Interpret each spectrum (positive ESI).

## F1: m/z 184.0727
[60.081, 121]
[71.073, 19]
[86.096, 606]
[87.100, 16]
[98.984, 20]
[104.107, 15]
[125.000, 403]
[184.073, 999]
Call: Ion formula C5H15NO4P+; adduct and structure open. Estimated probability 1.00. tR 366 s.
Peak formulas, by exact mass: 60.081 C3H10N+; 86.096 C5H12N+ loss of H3PO4; 125.000 C2H6O4P+ loss of C3H9N; 184.073 C5H15NO4P+ precursor

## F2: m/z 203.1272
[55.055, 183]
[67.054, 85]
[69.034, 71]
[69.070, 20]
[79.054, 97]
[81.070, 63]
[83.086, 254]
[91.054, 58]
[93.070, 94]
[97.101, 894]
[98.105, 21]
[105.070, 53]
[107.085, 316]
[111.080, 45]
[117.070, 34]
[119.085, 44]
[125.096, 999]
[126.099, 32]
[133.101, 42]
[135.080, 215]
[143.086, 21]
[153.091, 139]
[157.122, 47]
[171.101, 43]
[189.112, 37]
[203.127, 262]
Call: Ion formula C10H19O4+; adduct and structure open. Estimated probability 1.00. tR 375 s.
Peak formulas, by exact mass: 55.055 C4H7+; 67.054 C5H7+; 69.034 C4H5O+; 79.054 C6H7+; 81.070 C6H9+; 83.086 C6H11+; 91.054 C7H7+; 93.070 C7H9+; 97.101 C7H13+; 105.070 C8H9+ loss of C2H10O4; 107.085 C8H11+ loss of C2H8O4; 111.080 C7H11O+ loss of C3H8O3; 119.085 C9H11+ loss of CH8O4; 125.096 C8H13O+ loss of C2H6O3; 135.080 C9H11O+ loss of CH8O3; 153.091 C9H13O2+ loss of CH6O2; 157.122 C9H17O2+ loss of CH2O2; 171.101 C9H15O3+ loss of CH4O; 203.127 C10H19O4+ precursor

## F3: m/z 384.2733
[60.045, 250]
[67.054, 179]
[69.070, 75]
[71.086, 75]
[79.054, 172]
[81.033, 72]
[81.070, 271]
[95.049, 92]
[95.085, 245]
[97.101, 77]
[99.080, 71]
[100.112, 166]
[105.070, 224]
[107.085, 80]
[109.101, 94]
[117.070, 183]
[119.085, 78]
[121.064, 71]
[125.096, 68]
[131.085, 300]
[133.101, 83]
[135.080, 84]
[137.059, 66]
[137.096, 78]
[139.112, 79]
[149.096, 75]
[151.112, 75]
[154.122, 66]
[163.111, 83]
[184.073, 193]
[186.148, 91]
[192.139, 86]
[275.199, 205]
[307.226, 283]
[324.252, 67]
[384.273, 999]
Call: Precursor ion composition C21H38NO5+; no structure assigned. tR 368 s.
Peak formulas, by exact mass: 60.045 C2H6NO+; 67.054 C5H7+; 69.070 C5H9+; 71.086 C5H11+; 79.054 C6H7+; 81.033 C5H5O+; 81.070 C6H9+; 95.049 C6H7O+; 95.085 C7H11+; 97.101 C7H13+; 99.080 C6H11O+; 100.112 C6H14N+; 105.070 C8H9+; 107.085 C8H11+; 109.101 C8H13+; 117.070 C9H9+; 119.085 C9H11+; 121.064 C8H9O+; 125.096 C8H13O+; 131.085 C10H11+; 133.101 C10H13+; 135.080 C9H11O+; 137.059 C8H9O2+; 137.096 C9H13O+; 139.112 C9H15O+; 149.096 C10H13O+; 151.112 C10H15O+; 154.122 C9H16NO+; 163.111 C11H15O+; 184.073 C9H12O4+•; 186.148 C10H20NO2+; 192.139 C12H18NO+; 275.199 C18H27O2+; 307.226 C19H31O3+ loss of C2H7NO2; 324.252 C19H34NO3+ loss of C2H4O2; 384.273 C21H38NO5+ precursor

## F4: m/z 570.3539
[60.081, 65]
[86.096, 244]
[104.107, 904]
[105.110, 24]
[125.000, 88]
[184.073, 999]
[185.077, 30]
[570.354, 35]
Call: [M+H]+ of LPC 22:5, C30H52NO7P (rule-based lipid annotation). tR 370 s.
Peak formulas, by exact mass: 60.081 C3H10N+; 86.096 C5H12N+; 104.107 C5H14NO+; 125.000 C2H6O4P+; 184.073 C5H15NO4P+; 570.354 C30H53NO7P+ precursor

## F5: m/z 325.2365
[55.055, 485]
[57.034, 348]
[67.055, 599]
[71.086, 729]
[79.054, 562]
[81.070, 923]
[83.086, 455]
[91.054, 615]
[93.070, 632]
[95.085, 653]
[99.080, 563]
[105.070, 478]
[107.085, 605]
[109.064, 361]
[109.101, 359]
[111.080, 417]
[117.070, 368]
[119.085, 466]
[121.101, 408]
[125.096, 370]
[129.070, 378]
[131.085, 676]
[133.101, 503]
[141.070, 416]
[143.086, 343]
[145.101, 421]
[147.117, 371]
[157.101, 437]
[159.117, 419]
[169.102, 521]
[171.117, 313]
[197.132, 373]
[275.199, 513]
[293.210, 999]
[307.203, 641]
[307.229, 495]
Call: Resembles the [M+H]+ spectrum of 3-HYDROXY-4-(SUCCIN-2-YL)-CARYOLANE delta-LACTONE (CC12CCC3C(CC3(C)C)C3(C1)OC(=O)CC(C(=O)O)C3CC2, m/z 321.2060); the precursor differs by +H4. Likely C19H32O4, observed as [M+H]+. Treat the relationship as a lead only. tR 368 s.
Peak formulas, by exact mass: 55.055 C4H7+; 67.055 C5H7+; 71.086 C5H11+; 79.054 C6H7+; 81.070 C6H9+; 83.086 C6H11+; 91.054 C7H7+; 93.070 C7H9+; 95.085 C7H11+; 99.080 C6H11O+; 105.070 C8H9+; 107.085 C8H11+; 109.064 C7H9O+; 109.101 C8H13+; 117.070 C9H9+; 119.085 C9H11+; 121.101 C9H13+; 125.096 C8H13O+; 129.070 C10H9+; 131.085 C10H11+; 133.101 C10H13+; 143.086 C11H11+; 145.101 C11H13+; 147.117 C11H15+; 157.101 C12H13+; 159.117 C12H15+; 169.102 C13H13+; 171.117 C13H15+

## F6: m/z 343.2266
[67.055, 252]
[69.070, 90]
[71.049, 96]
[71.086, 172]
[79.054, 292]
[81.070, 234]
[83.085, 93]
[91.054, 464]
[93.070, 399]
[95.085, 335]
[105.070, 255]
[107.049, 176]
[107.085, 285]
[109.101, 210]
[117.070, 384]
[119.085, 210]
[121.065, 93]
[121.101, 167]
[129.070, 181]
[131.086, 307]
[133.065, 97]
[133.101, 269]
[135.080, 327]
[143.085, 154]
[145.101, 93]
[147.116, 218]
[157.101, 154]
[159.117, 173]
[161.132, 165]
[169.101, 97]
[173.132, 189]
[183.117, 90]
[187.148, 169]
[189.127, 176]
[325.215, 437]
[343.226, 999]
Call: Ion formula C22H31O3+; adduct and structure open. Estimated probability 1.00. tR 367 s.
Peak formulas, by exact mass: 67.055 C5H7+; 69.070 C5H9+; 71.049 C4H7O+; 71.086 C5H11+; 79.054 C6H7+; 81.070 C6H9+; 83.085 C6H11+; 91.054 C7H7+; 93.070 C7H9+; 95.085 C7H11+; 105.070 C8H9+; 107.049 C7H7O+; 107.085 C8H11+; 109.101 C8H13+; 117.070 C9H9+; 119.085 C9H11+; 121.065 C8H9O+; 121.101 C9H13+; 129.070 C10H9+; 131.086 C10H11+; 133.065 C9H9O+; 133.101 C10H13+; 135.080 C9H11O+; 143.085 C11H11+; 145.101 C11H13+; 147.116 C11H15+; 157.101 C12H13+; 159.117 C12H15+; 161.132 C12H17+; 169.101 C13H13+; 173.132 C13H17+; 183.117 C14H15+; 187.148 C14H19+; 189.127 C13H17O+; 325.215 C22H29O2+ loss of H2O; 343.226 C22H31O3+ precursor

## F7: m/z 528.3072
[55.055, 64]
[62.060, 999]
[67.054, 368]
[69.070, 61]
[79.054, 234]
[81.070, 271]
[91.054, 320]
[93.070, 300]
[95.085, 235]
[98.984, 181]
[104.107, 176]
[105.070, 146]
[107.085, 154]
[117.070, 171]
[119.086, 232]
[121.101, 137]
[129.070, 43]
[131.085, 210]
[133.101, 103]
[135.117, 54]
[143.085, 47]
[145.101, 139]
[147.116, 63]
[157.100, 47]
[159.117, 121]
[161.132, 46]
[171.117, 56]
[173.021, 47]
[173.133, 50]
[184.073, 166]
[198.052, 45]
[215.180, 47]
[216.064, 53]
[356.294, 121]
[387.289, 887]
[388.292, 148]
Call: Ion formula C27H47NO7P+; adduct and structure open. Estimated probability 1.00. tR 369 s.
Peak formulas, by exact mass: 55.055 C4H7+; 62.060 C2H8NO+; 67.054 C5H7+; 69.070 C5H9+; 79.054 C6H7+; 81.070 C6H9+; 91.054 C7H7+; 93.070 C7H9+; 95.085 C7H11+; 98.984 H4O4P+; 104.107 C5H14NO+; 105.070 C8H9+; 107.085 C8H11+; 117.070 C9H9+; 119.086 C9H11+; 121.101 C9H13+; 129.070 C10H9+; 131.085 C10H11+; 133.101 C10H13+; 135.117 C10H15+; 143.085 C11H11+; 145.101 C11H13+; 147.116 C11H15+; 157.100 C12H13+; 159.117 C12H15+; 161.132 C12H17+; 171.117 C13H15+; 173.021 C3H10O6P+; 173.133 C13H17+; 184.073 C5H15NO4P+; 198.052 C5H13NO5P+; 215.180 C16H23+; 216.064 C5H15NO6P+; 356.294 C24H38NO+; 387.289 C25H39O3+

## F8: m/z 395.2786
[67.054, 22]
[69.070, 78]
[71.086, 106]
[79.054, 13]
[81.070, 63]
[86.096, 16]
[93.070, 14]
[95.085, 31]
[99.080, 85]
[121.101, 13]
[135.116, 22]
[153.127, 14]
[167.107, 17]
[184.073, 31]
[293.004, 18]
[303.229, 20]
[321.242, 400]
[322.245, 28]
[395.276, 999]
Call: Tentative composition C23H39O5+. This ion alone may not settle the call. Estimated probability 0.65. tR 375 s.
Peak formulas, by exact mass: 67.054 C5H7+; 69.070 C5H9+; 71.086 C5H11+; 81.070 C6H9+; 95.085 C7H11+; 99.080 C6H11O+; 135.116 C10H15+; 167.107 C10H15O2+; 321.242 C20H33O3+ loss of C3H6O2; 395.276 C23H39O5+ precursor

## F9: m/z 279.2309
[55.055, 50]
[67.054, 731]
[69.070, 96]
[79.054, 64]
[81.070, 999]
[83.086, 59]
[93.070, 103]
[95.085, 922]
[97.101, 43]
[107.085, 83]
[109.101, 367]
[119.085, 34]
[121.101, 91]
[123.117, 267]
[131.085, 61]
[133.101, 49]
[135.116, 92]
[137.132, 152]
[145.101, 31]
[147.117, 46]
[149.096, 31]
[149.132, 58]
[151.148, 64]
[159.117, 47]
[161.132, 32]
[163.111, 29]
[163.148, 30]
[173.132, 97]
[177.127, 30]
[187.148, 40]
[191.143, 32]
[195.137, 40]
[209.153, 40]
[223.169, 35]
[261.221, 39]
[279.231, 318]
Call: Ion formula C18H31O2+; adduct and structure open. Class: Fatty Acyls. Estimated probability 1.00. tR 363 s.
Peak formulas, by exact mass: 55.055 C4H7+; 67.054 C5H7+; 69.070 C5H9+; 79.054 C6H7+; 81.070 C6H9+; 83.086 C6H11+; 93.070 C7H9+; 95.085 C7H11+; 97.101 C7H13+; 107.085 C8H11+; 109.101 C8H13+; 121.101 C9H13+; 123.117 C9H15+; 131.085 C10H11+; 133.101 C10H13+; 135.116 C10H15+; 137.132 C10H17+; 147.117 C11H15+; 149.132 C11H17+; 151.148 C11H19+; 209.153 C13H21O2+ loss of C5H10; 279.231 C18H31O2+ precursor

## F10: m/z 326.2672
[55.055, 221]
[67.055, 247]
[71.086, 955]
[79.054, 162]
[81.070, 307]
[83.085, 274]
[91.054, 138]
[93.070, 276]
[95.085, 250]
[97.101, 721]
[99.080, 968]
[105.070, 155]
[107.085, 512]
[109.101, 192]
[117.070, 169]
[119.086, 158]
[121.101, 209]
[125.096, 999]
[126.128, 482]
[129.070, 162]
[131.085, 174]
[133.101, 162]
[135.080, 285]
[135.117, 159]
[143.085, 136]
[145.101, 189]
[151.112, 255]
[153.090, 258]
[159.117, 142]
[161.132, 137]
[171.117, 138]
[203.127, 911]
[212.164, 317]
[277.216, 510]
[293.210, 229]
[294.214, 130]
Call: Ion formula C19H36NO3+; adduct and structure open. Class: Fatty Acyls. Estimated probability 0.99. tR 375 s.
Peak formulas, by exact mass: 55.055 C4H7+; 67.055 C5H7+; 71.086 C5H11+; 79.054 C6H7+; 81.070 C6H9+; 83.085 C6H11+; 91.054 C7H7+; 93.070 C7H9+; 95.085 C7H11+; 97.101 C7H13+; 99.080 C6H11O+; 105.070 C8H9+; 107.085 C8H11+; 109.101 C8H13+; 117.070 C9H9+; 119.086 C9H11+; 121.101 C9H13+; 125.096 C8H13O+; 129.070 C10H9+; 131.085 C10H11+; 133.101 C10H13+; 135.080 C9H11O+; 135.117 C10H15+; 143.085 C11H11+; 145.101 C11H13+; 151.112 C10H15O+; 153.090 C9H13O2+; 159.117 C12H15+; 161.132 C12H17+; 171.117 C13H15+; 212.164 C12H22NO2+; 277.216 C18H29O2+ loss of CH7NO

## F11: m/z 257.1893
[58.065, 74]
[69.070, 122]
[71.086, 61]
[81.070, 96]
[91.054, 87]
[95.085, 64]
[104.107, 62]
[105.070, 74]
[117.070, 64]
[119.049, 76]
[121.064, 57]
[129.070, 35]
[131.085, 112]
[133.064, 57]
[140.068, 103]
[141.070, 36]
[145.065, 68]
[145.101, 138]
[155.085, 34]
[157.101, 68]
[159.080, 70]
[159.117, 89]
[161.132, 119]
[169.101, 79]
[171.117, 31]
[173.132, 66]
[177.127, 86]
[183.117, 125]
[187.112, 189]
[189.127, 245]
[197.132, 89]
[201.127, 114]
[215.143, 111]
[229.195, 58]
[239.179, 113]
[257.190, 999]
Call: Ion formula C18H25O+; adduct and structure open. Estimated probability 0.99. tR 365 s.
Peak formulas, by exact mass: 69.070 C5H9+; 71.086 C5H11+; 81.070 C6H9+; 91.054 C7H7+; 95.085 C7H11+; 105.070 C8H9+; 117.070 C9H9+; 119.049 C8H7O+; 121.064 C8H9O+; 129.070 C10H9+; 131.085 C10H11+; 133.064 C9H9O+; 145.065 C10H9O+; 145.101 C11H13+; 155.085 C12H11+; 157.101 C12H13+; 159.080 C11H11O+ loss of C7H14; 159.117 C12H15+ loss of C6H10O; 161.132 C12H17+ loss of C6H8O; 169.101 C13H13+ loss of C5H12O; 171.117 C13H15+ loss of C5H10O; 173.132 C13H17+ loss of C5H8O; 177.127 C12H17O+ loss of C6H8; 183.117 C14H15+ loss of C4H10O; 187.112 C13H15O+ loss of C5H10; 189.127 C13H17O+ loss of C5H8; 197.132 C15H17+ loss of C3H8O; 201.127 C14H17O+ loss of C4H8; 215.143 C15H19O+ loss of C3H6; 229.195 C17H25+ loss of CO; 239.179 C18H23+ loss of H2O; 257.190 C18H25O+ precursor

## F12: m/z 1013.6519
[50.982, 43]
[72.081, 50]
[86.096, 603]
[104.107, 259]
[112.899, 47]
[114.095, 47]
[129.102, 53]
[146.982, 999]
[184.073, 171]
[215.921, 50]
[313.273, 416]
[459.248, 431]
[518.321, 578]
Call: Ion formula C48H100N2NaO14P2+; adduct and structure open. Class: Glycerophospholipids. Estimated probability 0.99. tR 368 s.
Peak formulas, by exact mass: 72.081 C4H10N+; 86.096 C5H12N+; 104.107 C5H14NO+; 129.102 C6H13N2O+; 146.982 C2H5NaO4P+

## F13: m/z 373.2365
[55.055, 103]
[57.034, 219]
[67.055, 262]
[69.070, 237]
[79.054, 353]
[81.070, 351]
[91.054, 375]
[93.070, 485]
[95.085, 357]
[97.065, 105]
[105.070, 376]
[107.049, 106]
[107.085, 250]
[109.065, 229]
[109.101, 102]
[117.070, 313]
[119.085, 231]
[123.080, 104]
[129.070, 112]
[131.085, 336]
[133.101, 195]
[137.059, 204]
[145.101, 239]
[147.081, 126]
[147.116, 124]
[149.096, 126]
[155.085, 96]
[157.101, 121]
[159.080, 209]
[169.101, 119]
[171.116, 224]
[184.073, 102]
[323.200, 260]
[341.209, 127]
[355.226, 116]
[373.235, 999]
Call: Likely formula C23H32O4 ([M+H]+, ion C23H33O4+). Estimated probability 0.77. tR 367 s.
Structure candidates for C23H32O4 [M+H]+, most likely first: Prorenoate, CC12CCC(=O)C=C1C1CC1C1C2CCC2(C)C1CCC2(O)CCC(=O)O, p=16%; CCC=CCC(O)C=CC=CCC=CC=CC(C=O)CC=CCCOC=O, p=6%; none of these, p=78%
Peak formulas, by exact mass: 55.055 C4H7+; 57.034 C3H5O+; 67.055 C5H7+; 69.070 C5H9+; 79.054 C6H7+; 81.070 C6H9+; 91.054 C7H7+; 93.070 C7H9+; 95.085 C7H11+; 97.065 C6H9O+; 105.070 C8H9+; 107.049 C7H7O+; 107.085 C8H11+; 109.065 C7H9O+; 109.101 C8H13+; 117.070 C9H9+; 119.085 C9H11+; 123.080 C8H11O+; 129.070 C10H9+; 131.085 C10H11+; 133.101 C10H13+; 137.059 C8H9O2+; 145.101 C11H13+; 147.081 C10H11O+; 147.116 C11H15+; 149.096 C10H13O+; 155.085 C12H11+; 157.101 C12H13+; 159.080 C11H11O+; 169.101 C13H13+; 171.116 C13H15+; 184.073 C9H12O4+•; 323.200 C22H27O2+ loss of CH6O2; 341.209 C22H29O3+ loss of CH4O; 355.226 C23H31O3+ loss of H2O; 373.235 C23H33O4+ precursor

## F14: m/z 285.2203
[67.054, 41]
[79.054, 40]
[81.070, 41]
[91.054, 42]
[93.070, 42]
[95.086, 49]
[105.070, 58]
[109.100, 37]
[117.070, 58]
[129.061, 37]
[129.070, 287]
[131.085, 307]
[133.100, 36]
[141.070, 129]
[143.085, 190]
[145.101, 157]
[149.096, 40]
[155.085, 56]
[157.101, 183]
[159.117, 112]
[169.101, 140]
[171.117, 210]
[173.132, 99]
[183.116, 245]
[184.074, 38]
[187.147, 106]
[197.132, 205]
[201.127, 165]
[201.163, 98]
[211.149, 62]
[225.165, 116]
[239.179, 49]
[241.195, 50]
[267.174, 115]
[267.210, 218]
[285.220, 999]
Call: Ion formula C20H29O+; adduct and structure open. Estimated probability 1.00. tR 361 s.
Peak formulas, by exact mass: 67.054 C5H7+; 79.054 C6H7+; 81.070 C6H9+; 91.054 C7H7+; 93.070 C7H9+; 95.086 C7H11+; 105.070 C8H9+; 109.100 C8H13+; 117.070 C9H9+; 129.070 C10H9+; 131.085 C10H11+; 133.100 C10H13+; 141.070 C11H9+; 143.085 C11H11+; 145.101 C11H13+; 149.096 C10H13O+; 155.085 C12H11+; 157.101 C12H13+; 159.117 C12H15+; 169.101 C13H13+; 171.117 C13H15+; 173.132 C13H17+; 183.116 C14H15+; 187.147 C14H19+ loss of C6H10O; 197.132 C15H17+ loss of C5H12O; 201.127 C14H17O+ loss of C6H12; 201.163 C15H21+ loss of C5H8O; 211.149 C16H19+ loss of C4H10O; 239.179 C18H23+ loss of C2H6O; 241.195 C18H25+ loss of C2H4O; 267.210 C20H27+ loss of H2O; 285.220 C20H29O+ precursor

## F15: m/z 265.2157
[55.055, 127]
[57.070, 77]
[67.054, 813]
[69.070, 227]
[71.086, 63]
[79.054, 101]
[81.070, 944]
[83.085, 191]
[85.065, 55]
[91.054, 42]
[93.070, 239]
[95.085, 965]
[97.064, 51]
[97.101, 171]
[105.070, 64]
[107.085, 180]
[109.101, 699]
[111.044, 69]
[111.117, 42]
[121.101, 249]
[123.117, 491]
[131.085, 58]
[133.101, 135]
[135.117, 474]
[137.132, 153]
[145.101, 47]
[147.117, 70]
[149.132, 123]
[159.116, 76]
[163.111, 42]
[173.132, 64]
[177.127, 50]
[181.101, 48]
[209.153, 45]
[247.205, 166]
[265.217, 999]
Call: Ion formula C17H29O2+; adduct and structure open. Estimated probability 1.00. tR 369 s.
Peak formulas, by exact mass: 55.055 C4H7+; 57.070 C4H9+; 67.054 C5H7+; 69.070 C5H9+; 71.086 C5H11+; 79.054 C6H7+; 81.070 C6H9+; 83.085 C6H11+; 85.065 C5H9O+; 91.054 C7H7+; 93.070 C7H9+; 95.085 C7H11+; 97.064 C6H9O+; 97.101 C7H13+; 105.070 C8H9+; 107.085 C8H11+; 109.101 C8H13+; 111.044 C6H7O2+; 111.117 C8H15+; 121.101 C9H13+; 123.117 C9H15+; 131.085 C10H11+; 133.101 C10H13+; 135.117 C10H15+; 137.132 C10H17+; 145.101 C11H13+; 147.117 C11H15+; 149.132 C11H17+; 163.111 C11H15O+; 177.127 C12H17O+ loss of C5H12O; 209.153 C13H21O2+ loss of C4H8; 247.205 C17H27O+ loss of H2O; 265.217 C17H29O2+ precursor

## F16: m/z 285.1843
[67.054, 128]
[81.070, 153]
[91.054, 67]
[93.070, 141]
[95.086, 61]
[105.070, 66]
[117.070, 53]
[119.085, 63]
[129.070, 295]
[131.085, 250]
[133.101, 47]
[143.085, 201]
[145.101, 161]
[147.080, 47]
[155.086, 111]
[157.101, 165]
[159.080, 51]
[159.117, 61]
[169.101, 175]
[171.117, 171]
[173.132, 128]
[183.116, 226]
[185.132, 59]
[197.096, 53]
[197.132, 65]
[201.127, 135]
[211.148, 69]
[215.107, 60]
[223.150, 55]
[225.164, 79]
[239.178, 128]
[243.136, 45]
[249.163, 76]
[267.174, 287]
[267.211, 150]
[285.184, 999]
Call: Ion formula C19H25O2+; adduct and structure open. Estimated probability 1.00. tR 365 s.
Peak formulas, by exact mass: 67.054 C5H7+; 81.070 C6H9+; 91.054 C7H7+; 93.070 C7H9+; 95.086 C7H11+; 105.070 C8H9+; 117.070 C9H9+; 119.085 C9H11+; 129.070 C10H9+; 131.085 C10H11+; 133.101 C10H13+; 143.085 C11H11+; 145.101 C11H13+; 147.080 C10H11O+; 155.086 C12H11+; 157.101 C12H13+; 159.080 C11H11O+; 159.117 C12H15+; 169.101 C13H13+; 171.117 C13H15+; 173.132 C13H17+; 183.116 C14H15+; 185.132 C14H17+; 197.096 C14H13O+ loss of C5H12O; 197.132 C15H17+ loss of C4H8O2; 201.127 C14H17O+ loss of C5H8O; 211.148 C16H19+ loss of C3H6O2; 215.107 C14H15O2+ loss of C5H10; 225.164 C17H21+ loss of C2H4O2; 239.178 C18H23+ loss of CH2O2; 249.163 C19H21+ loss of 2 H2O; 267.174 C19H23O+ loss of H2O; 285.184 C19H25O2+ precursor

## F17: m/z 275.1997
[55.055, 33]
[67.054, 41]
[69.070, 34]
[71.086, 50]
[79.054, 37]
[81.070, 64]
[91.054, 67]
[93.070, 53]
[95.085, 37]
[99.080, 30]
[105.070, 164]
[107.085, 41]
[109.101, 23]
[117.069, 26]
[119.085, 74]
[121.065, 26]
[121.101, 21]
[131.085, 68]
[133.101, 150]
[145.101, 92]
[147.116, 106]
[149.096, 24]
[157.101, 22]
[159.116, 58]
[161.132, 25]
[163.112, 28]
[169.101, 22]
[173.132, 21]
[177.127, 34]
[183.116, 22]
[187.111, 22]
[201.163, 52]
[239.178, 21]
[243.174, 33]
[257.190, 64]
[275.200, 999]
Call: Ion formula C18H27O2+; adduct and structure open. Class: Fatty Acyls. Estimated probability 1.00. tR 361 s.
Peak formulas, by exact mass: 55.055 C4H7+; 67.054 C5H7+; 69.070 C5H9+; 71.086 C5H11+; 79.054 C6H7+; 81.070 C6H9+; 91.054 C7H7+; 93.070 C7H9+; 95.085 C7H11+; 99.080 C6H11O+; 105.070 C8H9+; 107.085 C8H11+; 109.101 C8H13+; 117.069 C9H9+; 119.085 C9H11+; 121.065 C8H9O+; 121.101 C9H13+; 131.085 C10H11+; 133.101 C10H13+; 145.101 C11H13+; 147.116 C11H15+; 149.096 C10H13O+; 157.101 C12H13+; 159.116 C12H15+; 161.132 C12H17+; 163.112 C11H15O+; 173.132 C13H17+; 177.127 C12H17O+ loss of C6H10O; 187.111 C13H15O+ loss of C5H12O; 201.163 C15H21+ loss of C3H6O2; 239.178 C18H23+ loss of 2 H2O; 243.174 C17H23O+ loss of CH4O; 257.190 C18H25O+ loss of H2O; 275.200 C18H27O2+ precursor

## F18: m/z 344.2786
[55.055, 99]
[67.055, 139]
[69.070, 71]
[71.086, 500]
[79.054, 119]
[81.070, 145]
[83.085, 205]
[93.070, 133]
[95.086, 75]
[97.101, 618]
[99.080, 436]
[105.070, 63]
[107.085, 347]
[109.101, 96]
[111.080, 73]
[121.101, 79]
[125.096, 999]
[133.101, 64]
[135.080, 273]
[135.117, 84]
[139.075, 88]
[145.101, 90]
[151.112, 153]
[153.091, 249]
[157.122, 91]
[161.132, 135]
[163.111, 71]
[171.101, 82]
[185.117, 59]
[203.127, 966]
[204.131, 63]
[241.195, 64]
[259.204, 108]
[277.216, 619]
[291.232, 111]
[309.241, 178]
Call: Ion formula C19H38NO4+; adduct and structure open. Estimated probability 0.97. tR 374 s.
Peak formulas, by exact mass: 55.055 C4H7+; 67.055 C5H7+; 69.070 C5H9+; 71.086 C5H11+; 79.054 C6H7+; 81.070 C6H9+; 83.085 C6H11+; 93.070 C7H9+; 95.086 C7H11+; 97.101 C7H13+; 99.080 C6H11O+; 105.070 C8H9+; 107.085 C8H11+; 109.101 C8H13+; 111.080 C7H11O+; 121.101 C9H13+; 125.096 C8H13O+; 133.101 C10H13+; 135.080 C9H11O+; 135.117 C10H15+; 139.075 C8H11O2+; 145.101 C11H13+; 151.112 C10H15O+; 153.091 C9H13O2+; 157.122 C9H17O2+; 161.132 C12H17+; 163.111 C11H15O+; 171.101 C9H15O3+; 185.117 C10H17O3+; 203.127 C10H19O4+; 241.195 C18H25+; 259.204 C18H27O+ loss of CH11NO3; 277.216 C18H29O2+ loss of CH9NO2; 291.232 C19H31O2+ loss of 2 H2O + NH3; 309.241 C19H33O3+ loss of H2O + NH3

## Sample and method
Organism: Mus musculus
Acquired on: Q Exactive
Preparation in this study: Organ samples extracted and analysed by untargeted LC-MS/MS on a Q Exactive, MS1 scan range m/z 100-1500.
Sex: female
Material: heart
Study: ABX 3D Mouse Plates 22-28
Tags: 3DMouse
